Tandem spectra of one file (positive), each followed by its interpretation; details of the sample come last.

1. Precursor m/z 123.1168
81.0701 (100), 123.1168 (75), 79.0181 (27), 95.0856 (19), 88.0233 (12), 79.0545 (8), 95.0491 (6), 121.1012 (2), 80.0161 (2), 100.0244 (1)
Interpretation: Ion formula C9H15+; adduct and structure open. Estimated probability 1.00. Observed at 1.8 min.
Assigned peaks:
  123.1168 = C9H15+ (precursor)
  95.0856 = C7H11+
  81.0701 = C6H9+
  79.0545 = C6H7+

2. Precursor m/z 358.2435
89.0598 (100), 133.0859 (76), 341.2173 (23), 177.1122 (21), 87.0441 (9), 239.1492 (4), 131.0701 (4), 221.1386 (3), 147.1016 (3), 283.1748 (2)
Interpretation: Likely formula C15H32O8 ([M+NH4]+, ion C15H36NO8+). Class: Organooxygen compounds. Estimated probability 1.00. Observed at 2.0 min.
Assigned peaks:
  341.2173 = C15H33O8+
  177.1122 = C8H17O4+
  133.0859 = C6H13O3+
  89.0598 = C4H9O2+
  87.0441 = C4H7O2+
Chance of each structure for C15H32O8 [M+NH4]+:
  COCCOCCOCCOCCOCCOCCOCCO 0.30
  OCCCOCCOCCOCCOCCOCCOCCO 0.19
  CC(O)COCCOCCOCCOCCOCCOCCO 0.17
  CC(CO)OCCOCCOCCOCCOCCOCCO (in silico) 0.03
  none of these 0.31

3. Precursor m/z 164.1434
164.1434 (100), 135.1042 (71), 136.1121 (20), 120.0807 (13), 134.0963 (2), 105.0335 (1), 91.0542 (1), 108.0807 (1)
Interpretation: Likely formula C11H17N ([M+H]+, ion C11H18N+). Class: Benzene and substituted derivatives. Estimated probability 0.97. Observed at 2.0 min.
Assigned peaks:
  164.1434 = C11H18N+ (precursor)
  136.1121 = C9H14N+
  135.1042 = C9H13N+•
  120.0807 = C8H10N+
Chance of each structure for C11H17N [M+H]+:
  N,N-diethyl-3-methylaniline, CCN(CC)c1cccc(C)c1 0.48
  N,N-diethyl-4-methylaniline, CCN(CC)c1ccc(C)cc1 0.04
  none of these 0.48

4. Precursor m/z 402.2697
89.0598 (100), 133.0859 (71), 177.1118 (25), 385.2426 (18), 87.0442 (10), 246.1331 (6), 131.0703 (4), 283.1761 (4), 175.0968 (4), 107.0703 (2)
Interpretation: Likely formula C17H36O9 ([M+NH4]+, ion C17H40NO9+). Class: Organooxygen compounds. Estimated probability 0.98. Observed at 2.1 min.
Assigned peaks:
  385.2426 = C17H37O9+
  177.1118 = C8H17O4+
  133.0859 = C6H13O3+
  89.0598 = C4H9O2+
  87.0442 = C4H7O2+
Chance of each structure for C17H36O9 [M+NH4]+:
  COCCOCCOCCOCCOCCOCCOCCOCCO 0.23
  OCCOCCOCCOCCCOCCOCCOCCOCCO (in silico) 0.06
  OCCOCCOCCCOCCOCCOCCOCCOCCO (in silico) 0.03
  none of these 0.68

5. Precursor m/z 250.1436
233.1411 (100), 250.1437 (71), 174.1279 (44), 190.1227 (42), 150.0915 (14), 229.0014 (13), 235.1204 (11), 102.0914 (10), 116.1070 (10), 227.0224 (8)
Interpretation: Ion formula C14H20NO3+; adduct and structure open. Estimated probability 0.99. Observed at 2.1 min.
Assigned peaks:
  250.1437 = C14H20NO3+ (precursor)
  235.1204 = C13H17NO3+•
  233.1411 = C14H19NO2+•
  190.1227 = C12H16NO+
  174.1279 = C12H16N+
  150.0915 = C9H12NO+
  116.1070 = C6H14NO+
  102.0914 = C5H12NO+

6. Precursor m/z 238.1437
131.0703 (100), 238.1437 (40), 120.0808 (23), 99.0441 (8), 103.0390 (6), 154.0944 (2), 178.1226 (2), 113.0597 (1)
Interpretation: Likely formula C13H19NO3 ([M+H]+, ion C13H20NO3+). Estimated probability 0.92. Observed at 2.2 min.
Assigned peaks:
  238.1437 = C13H20NO3+ (precursor)
  131.0703 = C6H11O3+
  120.0808 = C8H10N+
  103.0390 = C4H7O3+
  99.0441 = C5H7O2+
Chance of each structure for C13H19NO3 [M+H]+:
  COC(=O)C(C)(O)CCN(C)c1ccccc1 (in silico) 0.20
  none of these 0.80

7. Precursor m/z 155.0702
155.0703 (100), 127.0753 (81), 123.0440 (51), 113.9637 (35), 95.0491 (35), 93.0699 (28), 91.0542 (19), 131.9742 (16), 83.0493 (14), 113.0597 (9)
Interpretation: Ion formula C8H11O3+; adduct and structure open. Estimated probability 1.00. Observed at 2.2 min.
Assigned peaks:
  155.0703 = C8H11O3+ (precursor)
  127.0753 = C7H11O2+
  123.0440 = C7H7O2+
  113.0597 = C6H9O2+
  95.0491 = C6H7O+
  93.0699 = C7H9+
  91.0542 = C7H7+
  83.0493 = C5H7O+

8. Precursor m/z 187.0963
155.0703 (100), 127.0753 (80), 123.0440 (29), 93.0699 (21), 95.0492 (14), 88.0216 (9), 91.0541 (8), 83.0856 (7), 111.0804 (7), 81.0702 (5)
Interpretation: Ion formula C9H15O4+; adduct and structure open. Estimated probability 1.00. Observed at 2.2 min.
Assigned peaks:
  155.0703 = C8H11O3+
  127.0753 = C7H11O2+
  123.0440 = C7H7O2+
  111.0804 = C7H11O+
  95.0492 = C6H7O+
  93.0699 = C7H9+
  91.0541 = C7H7+
  83.0856 = C6H11+
  81.0702 = C6H9+

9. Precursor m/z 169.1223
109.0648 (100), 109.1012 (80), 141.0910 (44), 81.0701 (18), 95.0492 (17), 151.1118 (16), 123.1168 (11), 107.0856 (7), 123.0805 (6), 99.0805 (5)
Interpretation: Ion formula C10H17O2+; adduct and structure open. Estimated probability 1.00. Observed at 2.4 min.
Assigned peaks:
  151.1118 = C10H15O+
  141.0910 = C8H13O2+
  123.1168 = C9H15+
  123.0805 = C8H11O+
  109.1012 = C8H13+
  109.0648 = C7H9O+
  107.0856 = C8H11+
  99.0805 = C6H11O+
  95.0492 = C6H7O+
  81.0701 = C6H9+

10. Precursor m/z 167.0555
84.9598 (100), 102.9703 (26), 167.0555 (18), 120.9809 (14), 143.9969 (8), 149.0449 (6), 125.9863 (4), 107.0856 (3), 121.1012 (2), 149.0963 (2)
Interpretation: Not annotated. Observed at 2.4 min.

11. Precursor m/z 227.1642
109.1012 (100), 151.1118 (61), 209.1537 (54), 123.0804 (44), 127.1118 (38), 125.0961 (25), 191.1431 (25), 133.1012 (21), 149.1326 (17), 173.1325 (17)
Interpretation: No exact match. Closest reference: 7-methylidene-10-oxo-4-propan-2-ylundec-5-enoic acid, C=C(C=CC(CCC(=O)O)C(C)C)CCC(C)=O ([M+H]+ 253.1798), shifted by -26.0157 (-C2H2). So [M+H]+ of C13H22O3. The link is tentative. Observed at 2.4 min.
Assigned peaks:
  209.1537 = C13H21O2+
  191.1431 = C13H19O+
  173.1325 = C13H17+
  151.1118 = C10H15O+
  149.1326 = C11H17+
  133.1012 = C10H13+
  127.1118 = C8H15O+
  123.0804 = C8H11O+
  109.1012 = C8H13+

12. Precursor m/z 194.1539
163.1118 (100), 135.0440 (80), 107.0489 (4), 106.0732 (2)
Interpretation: Ion formula C12H20NO+; adduct and structure open. Estimated probability 0.98. Observed at 2.5 min.
Assigned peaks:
  163.1118 = C11H15O+
  107.0489 = C7H7O+

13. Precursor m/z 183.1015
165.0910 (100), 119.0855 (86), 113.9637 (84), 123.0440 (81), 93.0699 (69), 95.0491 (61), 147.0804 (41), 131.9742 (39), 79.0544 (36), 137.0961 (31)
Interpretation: Ion formula C10H15O3+; adduct and structure open. Estimated probability 1.00. Observed at 2.5 min.
Assigned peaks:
  165.0910 = C10H13O2+
  147.0804 = C10H11O+
  137.0961 = C9H13O+
  123.0440 = C7H7O2+
  119.0855 = C9H11+
  95.0491 = C6H7O+
  93.0699 = C7H9+
  79.0544 = C6H7+

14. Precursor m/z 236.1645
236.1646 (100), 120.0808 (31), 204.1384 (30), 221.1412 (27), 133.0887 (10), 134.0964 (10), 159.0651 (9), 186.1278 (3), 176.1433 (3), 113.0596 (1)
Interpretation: Likely formula C14H21NO2 ([M+H]+, ion C14H22NO2+). Estimated probability 0.99. Observed at 2.6 min.
Assigned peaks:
  236.1646 = C14H22NO2+ (precursor)
  204.1384 = C13H18NO+
  186.1278 = C13H16N+
  176.1433 = C12H18N+
  134.0964 = C9H12N+
  120.0808 = C8H10N+
  113.0596 = C6H9O2+

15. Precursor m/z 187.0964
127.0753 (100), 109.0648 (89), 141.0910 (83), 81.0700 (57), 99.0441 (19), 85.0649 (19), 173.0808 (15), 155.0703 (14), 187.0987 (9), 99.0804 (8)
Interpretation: Ion formula C9H15O4+; adduct and structure open. Estimated probability 1.00. Observed at 2.6 min.
Assigned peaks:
  187.0987 = C9H15O4+ (precursor)
  173.0808 = C8H13O4+
  155.0703 = C8H11O3+
  141.0910 = C8H13O2+
  127.0753 = C7H11O2+
  109.0648 = C7H9O+
  99.0804 = C6H11O+
  99.0441 = C5H7O2+
  85.0649 = C5H9O+
  81.0700 = C6H9+

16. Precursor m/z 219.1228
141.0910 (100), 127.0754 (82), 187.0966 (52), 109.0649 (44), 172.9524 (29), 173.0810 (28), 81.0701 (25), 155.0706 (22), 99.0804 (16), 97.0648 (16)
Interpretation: Likely formula C10H18O5 ([M+H]+, ion C10H19O5+). Estimated probability 0.94. Observed at 2.6 min.
Assigned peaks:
  187.0966 = C9H15O4+
  173.0810 = C8H13O4+
  155.0706 = C8H11O3+
  141.0910 = C8H13O2+
  127.0754 = C7H11O2+
  109.0649 = C7H9O+
  99.0804 = C6H11O+
  97.0648 = C6H9O+
  81.0701 = C6H9+

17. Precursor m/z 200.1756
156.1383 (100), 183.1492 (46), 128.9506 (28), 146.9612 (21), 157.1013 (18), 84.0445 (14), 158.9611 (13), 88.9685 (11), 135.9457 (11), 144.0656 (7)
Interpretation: Ion formula C10H22N3O+; adduct and structure open. Estimated probability 0.97. Observed at 2.7 min.
Assigned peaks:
  183.1492 = C10H19N2O+
  156.1383 = C9H18NO+
  84.0445 = C4H6NO+

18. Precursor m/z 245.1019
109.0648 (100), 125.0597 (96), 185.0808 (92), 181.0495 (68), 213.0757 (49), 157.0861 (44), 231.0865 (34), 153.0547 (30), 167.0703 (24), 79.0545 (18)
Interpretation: Ion formula C11H17O6+; adduct and structure open. Estimated probability 1.00. Observed at 2.8 min.
Assigned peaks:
  231.0865 = C10H15O6+
  213.0757 = C10H13O5+
  185.0808 = C9H13O4+
  181.0495 = C9H9O4+
  167.0703 = C9H11O3+
  157.0861 = C8H13O3+
  153.0547 = C8H9O3+
  125.0597 = C7H9O2+
  109.0648 = C7H9O+
  79.0545 = C6H7+

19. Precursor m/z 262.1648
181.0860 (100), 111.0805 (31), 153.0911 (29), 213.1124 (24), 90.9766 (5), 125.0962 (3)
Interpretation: Ion formula C12H24NO5+; adduct and structure open. Estimated probability 1.00. Observed at 3.1 min.
Assigned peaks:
  213.1124 = C11H17O4+
  181.0860 = C10H13O3+
  153.0911 = C9H13O2+
  111.0805 = C7H11O+

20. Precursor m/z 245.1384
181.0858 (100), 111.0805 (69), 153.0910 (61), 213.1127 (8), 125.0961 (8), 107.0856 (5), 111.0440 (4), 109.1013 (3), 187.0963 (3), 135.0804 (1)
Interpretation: Likely formula C12H20O5 ([M+H]+, ion C12H21O5+). Estimated probability 0.92. Observed at 3.2 min.
Assigned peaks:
  213.1127 = C11H17O4+
  181.0858 = C10H13O3+
  153.0910 = C9H13O2+
  125.0961 = C8H13O+
  111.0805 = C7H11O+
  107.0856 = C8H11+

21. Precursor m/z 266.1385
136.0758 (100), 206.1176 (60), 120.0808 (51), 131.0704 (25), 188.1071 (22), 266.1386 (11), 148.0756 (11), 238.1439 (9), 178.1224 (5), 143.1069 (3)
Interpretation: Ion formula C14H20NO4+; adduct and structure open. Estimated probability 1.00. Observed at 3.2 min.
Assigned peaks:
  266.1386 = C14H20NO4+ (precursor)
  238.1439 = C13H20NO3+
  206.1176 = C12H16NO2+
  188.1071 = C12H14NO+
  178.1224 = C11H16NO+
  148.0756 = C9H10NO+
  136.0758 = C8H10NO+
  131.0704 = C6H11O3+
  120.0808 = C8H10N+

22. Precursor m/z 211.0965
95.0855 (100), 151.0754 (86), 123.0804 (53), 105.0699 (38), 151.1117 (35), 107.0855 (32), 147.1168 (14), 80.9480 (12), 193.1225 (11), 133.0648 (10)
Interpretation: Likely formula C11H14O4 ([M+H]+, ion C11H15O4+). Estimated probability 0.74. Observed at 3.2 min.
Assigned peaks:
  151.0754 = C9H11O2+
  133.0648 = C9H9O+
  123.0804 = C8H11O+
  107.0855 = C8H11+
  105.0699 = C8H9+
  95.0855 = C7H11+

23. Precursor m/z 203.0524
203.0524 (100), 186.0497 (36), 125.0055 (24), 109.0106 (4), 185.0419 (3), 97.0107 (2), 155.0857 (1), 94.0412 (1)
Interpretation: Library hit: Diphenylsulfoxide; C12H10OS; [M+H]+; O=S(c1ccccc1)c1ccccc1. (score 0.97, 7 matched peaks). Observed at 3.3 min.
Assigned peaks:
  203.0524 = C12H11OS+ (precursor)
  186.0497 = C12H10S+•
  185.0419 = C12H9S+
  155.0857 = C12H11+
  125.0055 = C6H5OS+ (*S(=O)c1ccccc1)
  109.0106 = C6H5S+
  97.0107 = C5H5S+

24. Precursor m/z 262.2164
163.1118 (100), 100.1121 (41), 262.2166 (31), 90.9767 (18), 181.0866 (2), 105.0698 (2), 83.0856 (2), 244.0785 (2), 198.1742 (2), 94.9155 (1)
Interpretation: Likely formula C17H27NO ([M+H]+, ion C17H28NO+). Estimated probability 0.98. Observed at 3.3 min.
Assigned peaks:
  262.2166 = C17H28NO+ (precursor)
  163.1118 = C11H15O+
  100.1121 = C6H14N+
Chance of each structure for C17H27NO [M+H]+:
  4-tert-butyl-2-[(cyclohexylamino)methyl]phenol, CC(C)(C)c1ccc(O)c(CNC2CCCCC2)c1 0.39
  Cc1cc(CNC2CCCCC2)c(O)c(C(C)C)c1 (in silico) 0.04
  none of these 0.57

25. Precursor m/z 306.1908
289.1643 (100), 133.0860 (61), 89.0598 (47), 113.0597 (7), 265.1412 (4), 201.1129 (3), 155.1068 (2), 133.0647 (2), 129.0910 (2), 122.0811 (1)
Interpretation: Best ion formula, uncertain: C14H28NO6+. Estimated probability 0.80. Observed at 3.3 min.
Assigned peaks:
  289.1643 = C14H25O6+
  133.0860 = C6H13O3+
  113.0597 = C6H9O2+
  89.0598 = C4H9O2+

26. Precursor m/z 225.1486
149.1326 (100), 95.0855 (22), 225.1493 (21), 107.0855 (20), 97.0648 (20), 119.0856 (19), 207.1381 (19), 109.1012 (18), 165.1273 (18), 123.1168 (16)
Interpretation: Level 3: related to the [M+H-H2O]+ ion of 5-(6-Methyl-6-hydroxyheptyl)furan-2(5H)-one, CC(C)(O)CCCCCC1C=CC(=O)O1, with +CH2O (+30.0106 Da). That gives C13H21O3+. Treat the relationship as a lead only. Observed at 3.4 min.
Assigned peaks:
  225.1493 = C13H21O3+ (precursor)
  207.1381 = C13H19O2+
  165.1273 = C11H17O+
  149.1326 = C11H17+
  123.1168 = C9H15+
  119.0856 = C9H11+
  109.1012 = C8H13+
  107.0855 = C8H11+
  97.0648 = C6H9O+
  95.0855 = C7H11+

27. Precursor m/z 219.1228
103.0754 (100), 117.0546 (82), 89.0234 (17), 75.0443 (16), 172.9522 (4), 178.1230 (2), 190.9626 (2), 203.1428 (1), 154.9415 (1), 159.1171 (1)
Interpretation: Likely formula C10H18O5 ([M+H]+, ion C10H19O5+). Estimated probability 0.96. Observed at 3.4 min.
Assigned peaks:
  117.0546 = C5H9O3+
  103.0754 = C5H11O2+
  89.0234 = C3H5O3+
  75.0443 = C3H7O2+
Chance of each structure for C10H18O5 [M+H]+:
  diethyl 2-ethoxy-2-methylpropanedioate, CCOC(=O)C(C)(OCC)C(=O)OCC 0.08
  ethyl 4,4-diethoxy-2-oxobutanoate, CCOC(=O)C(=O)CC(OCC)OCC 0.07
  ethyl 4,4-diethoxy-3-oxobutanoate, CCOC(=O)CC(=O)C(OCC)OCC 0.04
  none of these 0.81

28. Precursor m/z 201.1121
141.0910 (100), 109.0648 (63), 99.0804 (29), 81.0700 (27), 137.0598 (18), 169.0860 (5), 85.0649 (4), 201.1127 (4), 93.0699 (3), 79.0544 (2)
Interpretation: Ion formula C10H17O4+; adduct and structure open. Estimated probability 1.00. Observed at 3.5 min.
Assigned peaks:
  201.1127 = C10H17O4+ (precursor)
  169.0860 = C9H13O3+
  141.0910 = C8H13O2+
  137.0598 = C8H9O2+
  109.0648 = C7H9O+
  99.0804 = C6H11O+
  85.0649 = C5H9O+
  81.0700 = C6H9+

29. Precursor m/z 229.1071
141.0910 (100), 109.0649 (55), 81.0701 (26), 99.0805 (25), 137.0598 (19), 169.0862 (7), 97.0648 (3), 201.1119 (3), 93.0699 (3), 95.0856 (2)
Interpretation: Likely formula C11H16O5 ([M+H]+, ion C11H17O5+). Estimated probability 0.71. Observed at 3.5 min.
Assigned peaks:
  169.0862 = C9H13O3+
  141.0910 = C8H13O2+
  137.0598 = C8H9O2+
  109.0649 = C7H9O+
  99.0805 = C6H11O+
  81.0701 = C6H9+

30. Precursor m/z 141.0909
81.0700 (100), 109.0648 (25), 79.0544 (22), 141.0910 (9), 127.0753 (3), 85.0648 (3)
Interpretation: Ion formula C8H13O2+; adduct and structure open. Estimated probability 1.00. Observed at 3.7 min.
Assigned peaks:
  141.0910 = C8H13O2+ (precursor)
  109.0648 = C7H9O+
  81.0700 = C6H9+
  79.0544 = C6H7+

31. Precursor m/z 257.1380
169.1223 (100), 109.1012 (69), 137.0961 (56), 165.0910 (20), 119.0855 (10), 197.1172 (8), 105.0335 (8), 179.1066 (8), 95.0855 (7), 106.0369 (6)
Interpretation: Likely formula C13H20O5 ([M+H]+, ion C13H21O5+). Estimated probability 0.86. Observed at 4.0 min.
Assigned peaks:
  197.1172 = C11H17O3+
  179.1066 = C11H15O2+
  169.1223 = C10H17O2+
  165.0910 = C10H13O2+
  137.0961 = C9H13O+
  119.0855 = C9H11+
  109.1012 = C8H13+
  105.0335 = C7H5O+
  95.0855 = C7H11+

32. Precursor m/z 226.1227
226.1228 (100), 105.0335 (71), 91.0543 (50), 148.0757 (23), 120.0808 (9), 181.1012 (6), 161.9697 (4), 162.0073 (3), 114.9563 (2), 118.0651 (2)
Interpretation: Likely formula C15H15NO ([M+H]+, ion C15H16NO+). Estimated probability 0.99. Observed at 4.0 min.
Assigned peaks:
  226.1228 = C15H16NO+ (precursor)
  181.1012 = C14H13+
  148.0757 = C9H10NO+
  120.0808 = C8H10N+
  105.0335 = C7H5O+
  91.0543 = C7H7+
Chance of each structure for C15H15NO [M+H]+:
  N-benzyl-N-methylbenzamide, CN(Cc1ccccc1)C(=O)c1ccccc1 0.24
  none of these 0.76

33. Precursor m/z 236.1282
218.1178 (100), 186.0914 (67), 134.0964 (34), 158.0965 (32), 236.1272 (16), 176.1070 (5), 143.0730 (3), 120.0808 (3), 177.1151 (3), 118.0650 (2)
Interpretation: Likely formula C13H17NO3 ([M+H]+, ion C13H18NO3+). Estimated probability 0.97. Observed at 4.1 min.
Assigned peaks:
  236.1272 = C13H18NO3+ (precursor)
  218.1178 = C13H16NO2+
  186.0914 = C12H12NO+
  176.1070 = C11H14NO+
  158.0965 = C11H12N+
  134.0964 = C9H12N+

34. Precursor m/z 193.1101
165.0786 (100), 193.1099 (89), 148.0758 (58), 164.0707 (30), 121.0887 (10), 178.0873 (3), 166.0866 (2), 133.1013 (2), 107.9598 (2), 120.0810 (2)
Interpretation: Not annotated. Observed at 4.3 min.

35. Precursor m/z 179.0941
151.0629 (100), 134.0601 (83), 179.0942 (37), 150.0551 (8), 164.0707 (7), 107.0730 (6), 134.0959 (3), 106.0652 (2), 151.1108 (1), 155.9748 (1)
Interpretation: Unassigned. Observed at 4.3 min.

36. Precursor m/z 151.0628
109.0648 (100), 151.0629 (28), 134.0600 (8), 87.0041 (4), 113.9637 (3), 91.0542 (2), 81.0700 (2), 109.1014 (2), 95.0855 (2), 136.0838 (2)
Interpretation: Unassigned. Observed at 4.3 min.

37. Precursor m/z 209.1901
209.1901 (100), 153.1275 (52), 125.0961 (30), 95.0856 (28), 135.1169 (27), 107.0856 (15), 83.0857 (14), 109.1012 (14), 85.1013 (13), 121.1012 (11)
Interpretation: Ion formula C14H25O+; adduct and structure open. Estimated probability 1.00. Observed at 4.3 min.
Assigned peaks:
  209.1901 = C14H25O+ (precursor)
  153.1275 = C10H17O+
  135.1169 = C10H15+
  125.0961 = C8H13O+
  121.1012 = C9H13+
  109.1012 = C8H13+
  107.0856 = C8H11+
  95.0856 = C7H11+
  85.1013 = C6H13+
  83.0857 = C6H11+
Chance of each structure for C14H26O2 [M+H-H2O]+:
  2,4,7,9-Tetramethyl-5-decyne-4,7-diol, CC(C)CC(C)(O)C#CC(C)(O)CC(C)C 0.30
  none of these 0.70

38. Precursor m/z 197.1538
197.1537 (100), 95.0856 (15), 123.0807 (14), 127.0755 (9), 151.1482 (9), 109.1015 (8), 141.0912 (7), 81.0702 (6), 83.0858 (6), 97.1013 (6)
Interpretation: Ion formula C12H21O2+; adduct and structure open. Estimated probability 1.00. Observed at 4.4 min.
Assigned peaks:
  197.1537 = C12H21O2+ (precursor)
  151.1482 = C11H19+
  141.0912 = C8H13O2+
  127.0755 = C7H11O2+
  123.0807 = C8H11O+
  109.1015 = C8H13+
  97.1013 = C7H13+
  95.0856 = C7H11+
  83.0858 = C6H11+
  81.0702 = C6H9+

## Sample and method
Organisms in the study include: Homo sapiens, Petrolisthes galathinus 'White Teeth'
Instrument: Q Exactive
Method: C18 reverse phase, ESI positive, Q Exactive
Extract: methanol-water (1:1)
Title: phase2 1000 teeth
